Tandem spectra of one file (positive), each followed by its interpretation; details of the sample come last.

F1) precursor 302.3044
S, > 33 % | 302.3047 [C18H40NO2+ precursor]
M, 8–33 % | 81.0701 [C6H9+]	83.0492 [C5H7O+]	95.0856 [C7H11+]	123.1169 [C9H15+ (loss of C9H25NO2)]	217.1951
W, ≤ 8 % | 57.0704 [C4H9+]	69.0702 [C5H9+]	88.0758	107.0855 [C8H11+ (loss of C10H29NO2)]	125.0963 [C8H13O+ (loss of C10H27NO)]	133.1011	235.2058	284.2942 [C18H38NO+ (loss of H2O)]
Which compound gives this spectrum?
The ion is C18H40NO2+. Estimated probability 0.95. RT = 3.9 min

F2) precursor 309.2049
S, > 33 % | 57.0704	71.0859	81.0700 [C6H9+]	85.0648 [C5H9O+]	93.0699 [C7H9+]	95.0855 [C7H11+]	99.0804 [C6H11O+]	107.0855 [C8H11+]	121.1011 [C9H13+ (loss of C9H16O4)]	125.0960 [C8H13O+ (loss of C10H16O3)]	133.1011 [C10H13+ (loss of C8H16O4)]	151.1119 [C10H15O+ (loss of C8H14O3)]	193.1225 [C12H17O2+ (loss of C6H12O2)]	291.1951 [C18H27O3+ (loss of H2O)]
What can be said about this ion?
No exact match. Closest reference: FA 18:3;O2 ([M+H-H2O]+ 293.2111), shifted by +15.9949 (+O). Ion formula C18H29O4+. Likely change: an extra oxygen (hydroxylated or oxidized form). The scaffold is a hypothesis. RT = 3.9 min

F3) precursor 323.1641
S, > 33 % | 107.0490 [C7H7O+]	133.0647 [C9H9O+ (loss of C12H14O2)]	151.0753 [C9H11O2+ (loss of C12H12O)]	176.0831 [C11H12O2+•]	177.0909 [C11H13O2+ (loss of C10H10O)]	323.1643 [C21H23O3+ precursor]
M, 8–33 % | 71.0858 [C5H11+]	81.0699 [C6H9+]	105.0699 [C8H9+]	147.0805 [C10H11O+ (loss of C11H12O2)]	161.0596 [C10H9O2+ (loss of C11H14O)]	185.0960 [C13H13O+ (loss of C8H10O2)]	193.1227 [C12H17O2+ (loss of C9H6O)]	291.1925
Annotation?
Level 4: C21H23O3+. RT = 4.0 min

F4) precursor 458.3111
S, > 33 % | 89.0597	133.0859	151.0754 [C9H11O2+]
M, 8–33 % | 81.0699 [C6H9+]	95.0855 [C7H11+]	107.0854 [C8H11+]	109.0647 [C7H9O+]	119.0855 [C9H11+]	121.1013 [C9H13+]	145.1012 [C11H13+]	163.1117 [C11H15O+]	177.1119	221.1540 [C14H21O2+]	416.2850
Best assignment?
Ion C24H44NO7+, likely [M+NH4]+ of C24H40O7; structure open. Estimated probability 0.96. RT = 4.0 min

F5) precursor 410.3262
S, > 33 % | 357.2789 [C24H37O2+ (loss of 2 H2O + NH3)]
M, 8–33 % | 135.1168 [C10H15+]	215.1795 [C16H23+ (loss of C8H21NO4)]	339.2683 [C24H35O+ (loss of H9NO3)]	358.2824
W, ≤ 8 % | 81.0700 [C6H9+]	95.0855 [C7H11+]	121.1011 [C9H13+]	147.1168 [C11H15+]	149.1326 [C11H17+]	175.1482 [C13H19+]	195.1380 [C12H19O2+]	221.1537 [C14H21O2+ (loss of C10H23NO2)]	321.2573 [C24H33+ (loss of H11NO4)]
What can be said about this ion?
Level 2: Deoxycholic acid | C24H40O4 | [M+NH4]+ | CC(CCC(=O)O)C1CCC2C3CCC4CC(O)CCC4(C)C3CC(O)C12C Alternative with the same formula: ChenoDeoxyCholic acid (CC(CCC(=O)O)C1CCC2C3C(O)CC4CC(O)CCC4(C)C3CCC12C). RT = 4.0 min

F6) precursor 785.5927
S, > 33 % | 357.2790 [C24H37O2+]
M, 8–33 % | 339.2684 [C24H35O+]	358.2824
W, ≤ 8 % | 95.0855	135.1168 [C10H15+]	149.1325 [C11H17+]	161.1324 [C12H17+]	175.1481 [C13H19+]	189.1637	195.1379 [C12H19O2+]	215.1795 [C16H23+]	221.1538 [C14H21O2+]	243.2106 [C18H27+]	321.2577 [C24H33+]
What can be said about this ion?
The ion is C48H81O8+. Estimated probability 1.00. RT = 4.0 min.
Chance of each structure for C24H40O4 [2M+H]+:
- Deoxycholic acid, CC(CCC(=O)O)C1CCC2C3CCC4CC(O)CCC4(C)C3CC(O)C12C, p=30%
- ChenoDeoxyCholic acid, CC(CCC(=O)O)C1CCC2C3C(O)CC4CC(O)CCC4(C)C3CCC12C, p=13%
- Hyodeoxycholic acid, CC(CCC(=O)O)C1CCC2C3CC(O)C4CC(O)CCC4(C)C3CCC12C, p=5%
- CC(CCC(=O)O)C1CCC2C3CCC4CC(O)CCC4(C)C3C(O)CC12C, p=4%
- 1beta,3alpha-Dihydroxy-5beta-cholan-24-oic Acid, CC(CCC(=O)O)C1CCC2C3CCC4CC(O)CC(O)C4(C)C3CCC12C, p=3%
- none of these, p=45%

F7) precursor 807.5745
S, > 33 % | 415.2818 [C24H40NaO4+]
M, 8–33 % | 413.2666	414.2692	416.2850
W, ≤ 8 % | 433.2921
Identity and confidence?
The ion is C48H80NaO8+. Estimated probability 1.00. RT = 4.0 min

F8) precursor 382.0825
S, > 33 % | 382.0838 [C17H15F3N3O2S+ precursor]
M, 8–33 % | 303.1093 [C17H14F3N2+ (loss of HNO2S)]	362.0770 [C17H14F2N3O2S+ (loss of HF)]
W, ≤ 8 % | 117.0698	207.1041	281.0873 [C17H11F2N2+ (loss of H4FNO2S)]	282.0959	283.1038	287.0787 [C16H10F3N2+ (loss of CH5NO2S)]	300.0862 [C17H15FNOS+ (loss of F2N2O)]	301.0941 [C17H12F3N2+ (loss of H3NO2S)]	302.1012 [C17H13F3N2+•]	332.0762 [C17H11F3N2O2+•]	363.0802
Identity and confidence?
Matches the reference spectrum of celecoxib. Formula C17H14F3N3O2S, ion [M+H]+, structure Cc1ccc(-c2cc(C(F)(F)F)nn2-c2ccc(S(N)(=O)=O)cc2)cc1. RT = 4.1 min

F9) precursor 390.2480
S, > 33 % | 183.1016 [C10H15O3+]
M, 8–33 % | 149.0234 [C8H5O3+]	165.0911 [C10H13O2+]
W, ≤ 8 % | 59.0496 [C3H7O+]	93.0699 [C7H9+]	95.0854 [C7H11+]	123.0803 [C8H11O+]	125.0598 [C7H9O2+]	125.0960	137.0961 [C9H13O+]	155.1066 [C9H15O2+]	184.1051	203.1272 [C10H19O4+ (loss of C9H17NO3)]	225.1100
Which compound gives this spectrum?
Ion C19H36NO7+, likely [M+NH4]+ of C19H32O7; structure open. Estimated probability 0.96. RT = 4.1 min

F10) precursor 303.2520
S, > 33 % | 60.0448	67.0545 [C5H7+]	69.0702 [C5H9+]	81.0700 [C6H9+]	83.0857 [C6H11+]	95.0855 [C7H11+]	109.1011 [C8H13+ (loss of C9H22O4)]	119.0855 [C9H11+ (loss of C8H24O4)]	133.1015 [C10H13+ (loss of C7H22O4)]	135.1168 [C10H15+ (loss of C7H20O4)]	147.1171 [C11H15+ (loss of C6H20O4)]	217.1951 [C16H25+ (loss of CH10O4)]	235.2053 [C16H27O+ (loss of CH8O3)]	284.2946
What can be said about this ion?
Ion C17H35O4+, likely [M+H]+ of C17H34O4; structure open. Estimated probability 0.98. RT = 4.1 min.
Chance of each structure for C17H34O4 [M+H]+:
- methyl 7,16-dihydroxyhexadecanoate, COC(=O)CCCCCC(O)CCCCCCCCCO, p=7%
- methyl 3,11-dihydroxyhexadecanoate, CCCCCC(O)CCCCCCCC(O)CC(=O)OC, p=5%
- methyl 3,16-dihydroxyhexadecanoate, COC(=O)CC(O)CCCCCCCCCCCCCO, p=5%
- methyl 9,16-dihydroxyhexadecanoate, COC(=O)CCCCCCCC(O)CCCCCCCO, p=3%
- methyl 3,13-dihydroxyhexadecanoate, CCCC(O)CCCCCCCCCC(O)CC(=O)OC, p=3%
- none of these, p=77%

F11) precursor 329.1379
S, > 33 % | 119.0492 [C8H7O+]	149.0598 [C9H9O2+ (loss of C10H12O3)]	163.0754 [C10H11O2+ (loss of C9H10O3)]
M, 8–33 % | 89.0597	105.0335 [C7H5O+]
W, ≤ 8 % | 73.0286 [C3H5O2+]	81.0700	95.0855	109.1013	125.0960	133.0859	150.0633	164.0789	283.1751
Annotation?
Ion C19H21O5+, likely [M+H]+ of C19H20O5; structure open. Estimated probability 0.98. RT = 4.3 min

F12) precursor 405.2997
S, > 33 % | 147.1167 [C11H15+]	161.1324 [C12H17+]	215.1795 [C16H23+ (loss of C9H18O4)]	309.2568 [C23H33+ (loss of C2H8O4)]	327.2678 [C23H35O+ (loss of C2H6O3)]	337.2521 [C24H33O+ (loss of CH8O3)]	355.2632 [C24H35O2+ (loss of CH6O2)]	373.2737 [C24H37O3+ (loss of CH4O)]
M, 8–33 % | 107.0855 [C8H11+]	145.1011 [C11H13+]	199.1479 [C15H19+]	201.1636 [C15H21+]	213.1637 [C16H21+ (loss of C9H20O4)]	369.2788 [C25H37O2+ (loss of 2 H2O)]
What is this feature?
[M+H]+ of methyl (3alpha)-3-hydroxy-12-oxocholan-24-oate (C25H40O4); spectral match. COC(=O)CCC(C)C1CCC2C3CCC4CC(O)CCC4(C)C3CC(=O)C12C Regioisomers cannot be ruled out by MS2. RT = 4.4 min

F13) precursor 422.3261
S, > 33 % | 309.2568 [C23H33+ (loss of C2H11NO4)]	327.2678 [C23H35O+ (loss of C2H9NO3)]	337.2522 [C24H33O+ (loss of CH11NO3)]	355.2632 [C24H35O2+ (loss of CH9NO2)]	373.2739 [C24H37O3+ (loss of CH7NO)]	405.3000 [C25H41O4+ (loss of NH3)]
M, 8–33 % | 121.1011 [C9H13+]	147.1168 [C11H15+]	161.1325 [C12H17+]	215.1795 [C16H23+]	319.2414 [C24H31+ (loss of CH13NO4)]	356.2665	369.2790 [C25H37O2+ (loss of 2 H2O + NH3)]	387.2900 [C25H39O3+ (loss of H2O + NH3)]
Which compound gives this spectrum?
The ion is C25H44NO4+. Likely class: Steroids and steroid derivatives. Estimated probability 1.00. RT = 4.4 min

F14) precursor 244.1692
S, > 33 % | 57.0703 [C4H9+ (loss of C12H13NO)]	71.0858 [C5H11+ (loss of C11H11NO)]	99.0805 [C6H11O+ (loss of C10H11N)]
M, 8–33 % | 58.0736	72.0890	81.0700 [C6H9+ (loss of C10H13NO)]	85.1011 [C6H13+ (loss of C10H9NO)]	86.1044	95.0856 [C7H11+ (loss of C9H11NO)]	109.1009 [C8H13+ (loss of C8H9NO)]	146.0965 [C10H12N+ (loss of C6H10O)]	203.0517	244.1701 [C16H22NO+ precursor]
W, ≤ 8 % | 216.1752 [C15H22N+ (loss of CO)]
Annotation?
Ion C16H22NO+, likely [M+H]+ of C16H21NO; structure open. Estimated probability 0.94. RT = 4.4 min

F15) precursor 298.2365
S, > 33 % | 270.2424 [C16H32NO2+ (loss of CO)]	298.2370 [C17H32NO3+ precursor]
M, 8–33 % | 87.0441 [C4H7O2+]	238.2165 [C15H28NO+ (loss of C2H4O2)]	266.2110 [C16H28NO2+ (loss of CH4O)]	280.2266 [C17H30NO2+ (loss of H2O)]
W, ≤ 8 % | 69.0702 [C5H9+]	70.0654	95.0855 [C7H11+]	100.1120 [C6H14N+ (loss of C11H18O3)]	112.1120 [C7H14N+ (loss of C10H18O3)]	114.1277 [C7H16N+ (loss of C10H16O3)]	248.2007 [C16H26NO+ (loss of CH6O2)]	271.2456
Best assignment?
Ion formula probably C17H32NO3+. Estimated probability 0.78. RT = 4.5 min

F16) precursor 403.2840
S, > 33 % | 147.1168 [C11H15+]	325.2522 [C23H33O+ (loss of C2H6O3)]	353.2477 [C24H33O2+ (loss of CH6O2)]	371.2584 [C24H35O3+ (loss of CH4O)]
M, 8–33 % | 59.0608	105.0334 [C7H5O+]	145.1012 [C11H13+]	163.0757 [C10H11O2+]	213.1640 [C16H21+ (loss of C9H18O4)]	307.2400	326.2549	335.2369 [C24H31O+ (loss of CH8O3)]	372.2598	403.2851 [C25H39O4+ precursor]
Best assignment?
The ion is C25H39O4+. Likely class: Steroids and steroid derivatives. Estimated probability 1.00. RT = 4.5 min

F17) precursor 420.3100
S, > 33 % | 325.2520 [C23H33O+ (loss of C2H9NO3)]	371.2581 [C24H35O3+ (loss of CH7NO)]	403.2834 [C25H39O4+ (loss of NH3)]
M, 8–33 % | 81.0702 [C6H9+]	89.0598	95.0854 [C7H11+]	109.1011 [C8H13+]	125.0962 [C8H13O+]	145.1013 [C11H13+]	147.1168 [C11H15+]	213.1642 [C16H21+]	335.2369 [C24H31O+ (loss of CH11NO3)]	353.2487 [C24H33O2+ (loss of CH9NO2)]	372.2623
Identity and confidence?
The ion is C25H42NO4+. Estimated probability 1.00. RT = 4.6 min

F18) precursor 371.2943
S, > 33 % | 371.2947 [C25H39O2+ precursor]
M, 8–33 % | 81.0700 [C6H9+]	95.0855 [C7H11+]	107.0855 [C8H11+]	109.1012 [C8H13+]	121.1011 [C9H13+]	133.1011 [C10H13+]	135.1167 [C10H15+]	147.1169 [C11H15+]	149.1326 [C11H17+]	161.1325 [C12H17+]	175.1481 [C13H19+ (loss of C12H20O2)]	215.1796 [C16H23+ (loss of C9H16O2)]	235.1692 [C15H23O2+ (loss of C10H16)]
Annotation?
The ion is C25H39O2+. Likely class: Steroids and steroid derivatives. Estimated probability 1.00. RT = 4.7 min

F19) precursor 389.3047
S, > 33 % | 371.2946 [C25H39O2+ (loss of H2O)]
M, 8–33 % | 81.0700 [C6H9+]	89.0597	95.0855 [C7H11+]	107.0855 [C8H11+]	109.1012 [C8H13+]	121.1012 [C9H13+]	135.1168 [C10H15+]	147.1168 [C11H15+]	149.1326 [C11H17+]	161.1324 [C12H17+]	175.1481 [C13H19+]	215.1796 [C16H23+ (loss of C9H18O3)]	339.2684 [C24H35O+ (loss of CH6O2)]
Best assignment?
The ion is C25H41O3+. Likely class: Steroids and steroid derivatives. Estimated probability 1.00. RT = 4.7 min.
Chance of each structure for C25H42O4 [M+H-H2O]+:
- Methyl Deoxycholate, COC(=O)CCC(C)C1CCC2C3CCC4CC(O)CCC4(C)C3CC(O)C12C, p=23%
- COC1CCC2(C)C(CCC3C2CC(O)C2(C)C(C(C)CCC(=O)O)CCC32)C1, p=3%
- none of these, p=74%

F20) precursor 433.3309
S, > 33 % | 89.0597	255.2105 [C19H27+ (loss of C8H18O4)]	273.2210 [C19H29O+ (loss of C8H16O3)]
M, 8–33 % | 133.0859	147.1168 [C11H15+]	161.1326 [C12H17+]	274.2243	357.2785 [C24H37O2+ (loss of C3H8O2)]	415.3204 [C27H43O3+ (loss of H2O)]	433.3318 [C27H45O4+ precursor]
W, ≤ 8 % | 85.0648 [C5H9O+]	113.0597 [C6H9O2+]	159.1167 [C12H15+]	256.2143
Annotation?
Ion C27H45O4+, likely [M+H]+ of C27H44O4; structure open. Estimated probability 0.94. RT = 4.8 min

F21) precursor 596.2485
S, > 33 % | 105.0335 [C7H5O+]	149.0598 [C9H9O2+]	163.0754 [C10H11O2+]
M, 8–33 % | 193.0859 [C11H13O3+]
W, ≤ 8 % | 150.0631	164.0788	221.1174
Best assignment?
Ion C32H38NO10+, likely [M+NH4]+ of C32H34O10; structure open. Estimated probability 0.90. RT = 4.8 min

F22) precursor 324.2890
S, > 33 % | 62.0604 [C2H8NO+]	293.2105
M, 8–33 % | 71.0858 [C5H11+]	81.0700 [C6H9+]	95.0855 [C7H11+]	109.1011 [C8H13+]	324.2890 [C20H38NO2+ precursor]
W, ≤ 8 % | 57.0703 [C4H9+]	67.0545 [C5H7+]	69.0702 [C5H9+]	83.0856 [C6H11+]	97.1012 [C7H13+]	99.0804 [C6H11O+]	125.0960 [C8H13O+ (loss of C12H25NO)]
Annotation?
NAE 18:2, C20H37NO2, [M+H]+; N-acylethanolamine by its class-specific fragments. Double-bond position and branching are not determined. RT = 4.8 min

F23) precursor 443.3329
S, > 33 % | 443.3344 [C23H48NaO6+ precursor]
M, 8–33 % | 73.0287 [C3H5O2+]	89.0597
W, ≤ 8 % | 57.0703 [C4H9+]	71.0859 [C5H11+]	81.0701 [C6H9+]	95.0856 [C7H11+]	109.1012 [C8H13+]	121.1013 [C9H13+]	133.0859	165.0912 [C10H13O2+]	177.1119	177.1640 [C13H21+]	203.1805 [C15H23+]
Identity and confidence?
Ion C23H48NaO6+, likely [M+Na]+ of C23H48O6; structure open. Another ion of the same compound would help confirm this. Estimated probability 0.91. RT = 4.9 min

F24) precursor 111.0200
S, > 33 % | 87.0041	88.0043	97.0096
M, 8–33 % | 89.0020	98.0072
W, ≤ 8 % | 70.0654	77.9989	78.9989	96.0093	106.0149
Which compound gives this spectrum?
Unknown. RT = 4.9 min

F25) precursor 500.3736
S, > 33 % | 500.3737 [C31H50NO4+ precursor]
M, 8–33 % | 70.0654 [C4H8N+]	95.0855 [C7H11+]	112.1121 [C7H14N+]	482.3630 [C31H48NO3+ (loss of H2O)]
W, ≤ 8 % | 100.1120 [C6H14N+]	107.0857 [C8H11+]	145.1008 [C11H13+]	147.1170 [C11H15+]	281.1894 [C20H25O+]	299.1993 [C20H27O2+]	438.3748 [C30H48NO+ (loss of CH2O3)]	465.3366 [C31H45O3+ (loss of H2O + NH3)]	483.3643
Which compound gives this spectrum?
The ion is C31H50NO4+. Estimated probability 0.93. RT = 5.0 min

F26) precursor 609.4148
S, > 33 % | 107.0855 [C8H11+]	109.1012 [C8H13+]	127.1117 [C8H15O+]	161.1325 [C12H17+]	389.2838 [C28H37O+]	407.2933 [C28H39O2+]	591.4042 [C38H55O5+ (loss of H2O)]	609.4164 [C38H57O6+ precursor]
M, 8–33 % | 81.0702 [C6H9+]	105.0698 [C8H9+]	125.0962 [C8H13O+]	213.1268 [C15H17O+]	215.1437 [C15H19O+]	239.1439 [C17H19O+]
Identity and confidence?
The ion is C38H57O6+. Estimated probability 0.91. RT = 5.2 min

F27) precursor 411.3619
S, > 33 % | 81.0700 [C6H9+]	95.0855 [C7H11+]	107.0855 [C8H11+]	109.1012 [C8H13+]	119.0856 [C9H11+]	121.1011 [C9H13+]	133.1012 [C10H13+]	147.1169 [C11H15+]	161.1326 [C12H17+]	175.1482 [C13H19+]	177.1637 [C13H21+]	189.1637 [C14H21+]	203.1795 [C15H23+]	411.3624 [C29H47O+ precursor]
What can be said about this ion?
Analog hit: Beta-Boswellic acid | CC1CCC2(C)CCC3(C)C(=CCC4C5(C)CCC(O)C(C)(C(=O)O)C5CCC43C)C2C1C | [M+H-H2O]+ | delta -27.9949 | -CO. Ion formula C29H47O+. The formula is firmer than the structure. RT = 5.5 min

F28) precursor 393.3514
S, > 33 % | 95.0855 [C7H11+]	109.1011 [C8H13+]	163.1481 [C12H19+]	177.1637 [C13H21+]	393.3513 [C29H45+ precursor]
M, 8–33 % | 81.0700 [C6H9+]	107.0855 [C8H11+]	121.1011 [C9H13+]	135.1167 [C10H15+]	189.1637 [C14H21+]	203.1794 [C15H23+ (loss of C14H22)]	229.1949 [C17H25+ (loss of C12H20)]	297.2572 [C22H33+ (loss of C7H12)]	311.2726 [C23H35+ (loss of C6H10)]
Which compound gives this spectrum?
The ion is C29H45+. Estimated probability 1.00. RT = 5.5 min

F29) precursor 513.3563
S, > 33 % | 513.3574 [C32H49O5+ precursor]
M, 8–33 % | 95.0855 [C7H11+]	119.0855 [C9H11+]	121.1012 [C9H13+]	159.1168 [C12H15+]	161.1324 [C12H17+]	173.1324 [C13H17+]	175.1480 [C13H19+]
W, ≤ 8 % | 81.0700 [C6H9+]	107.0855 [C8H11+]	109.1011 [C8H13+]	133.1012 [C10H13+]	149.0960 [C10H13O+]	233.1897 [C16H25O+]
What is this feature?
Ion C32H49O5+, likely [M+H]+ of C32H48O5; structure open. Estimated probability 0.99. RT = 5.5 min.
Chance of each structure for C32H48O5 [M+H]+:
- AKBA, CC(=O)OC1CCC2(C)C(CCC3(C)C2C(=O)C=C2C4C(C)C(C)CCC4(C)CCC23C)C1(C)C(=O)O, p=10%
- CC(=O)OC1CCC2(C)C(CCC3(C)C2C(=O)C=C2C4CC(C)(C)CCC4(C)CCC23C)C1(C)C(=O)O, p=4%
- none of these, p=86%

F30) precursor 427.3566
S, > 33 % | 95.0855 [C7H11+]	109.1012 [C8H13+]	135.1169 [C10H15+]	165.0911 [C10H13O2+]	175.1480 [C13H19+]	177.1636 [C13H21+]	187.1480 [C14H19+]	189.1635 [C14H21+]	201.1638 [C15H21+]	215.1796 [C16H23+]	409.3470 [C29H45O+ (loss of H2O)]	427.3573 [C29H47O2+ precursor]
M, 8–33 % | 163.1483 [C12H19+]	203.1794 [C15H23+]
Identity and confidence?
The ion is C29H47O2+. Estimated probability 1.00. RT = 5.5 min

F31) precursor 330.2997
S, > 33 % | 299.2573 [C18H35O3+ (loss of CH5N)]
M, 8–33 % | 57.0704 [C4H9+]	69.0702 [C5H9+]	71.0858 [C5H11+]	81.0700 [C6H9+]	83.0856 [C6H11+]	95.0855 [C7H11+]	97.1012 [C7H13+]	111.1168 [C8H15+]	123.1168 [C9H15+]	141.1273 [C9H17O+ (loss of C10H23NO2)]	245.2261 [C18H29+ (loss of CH11NO3)]	263.2365 [C18H31O+ (loss of CH9NO2)]	281.2470 [C18H33O2+ (loss of CH7NO)]
Identity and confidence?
The ion is C19H40NO3+. Estimated probability 1.00. RT = 5.6 min

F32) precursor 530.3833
S, > 33 % | 73.0287 [C3H5O2+]	185.1323 [C14H17+]	191.1793 [C14H23+]	203.1431 [C14H19O+]	453.3366 [C30H45O3+ (loss of C2H7NO2)]
M, 8–33 % | 89.0598	95.0854 [C7H11+]	135.1170 [C10H15+]	187.1483 [C14H19+]	189.1279 [C13H17O+]	189.1638 [C14H21+]	203.1785 [C15H23+]	217.1958 [C16H25+]	435.3260 [C30H43O2+ (loss of C2H9NO3)]
Annotation?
Ion C32H52NO5+, likely [M+NH4]+ of C32H48O5; structure open. Likely class: Prenol lipids. Estimated probability 0.96. RT = 5.6 min

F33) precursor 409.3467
S, > 33 % | 57.0704 [C4H9+]	95.0855 [C7H11+]	107.0856 [C8H11+]	109.1012 [C8H13+]	112.9999	121.1011 [C9H13+]	133.1011 [C10H13+]	147.1169 [C11H15+]	161.1325 [C12H17+]	169.0265	175.1485 [C13H19+]	189.1639 [C14H21+]	203.1797 [C15H23+]	409.3461 [C29H45O+ precursor]
Identity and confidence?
The ion is C29H45O+. Estimated probability 0.91. RT = 5.7 min

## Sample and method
Source given for the study: environmental samples
Acquired on: Q Exactive
Preparation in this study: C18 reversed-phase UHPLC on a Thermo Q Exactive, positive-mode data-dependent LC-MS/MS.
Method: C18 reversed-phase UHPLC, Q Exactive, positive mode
Title: EMP 500 Metabolomics
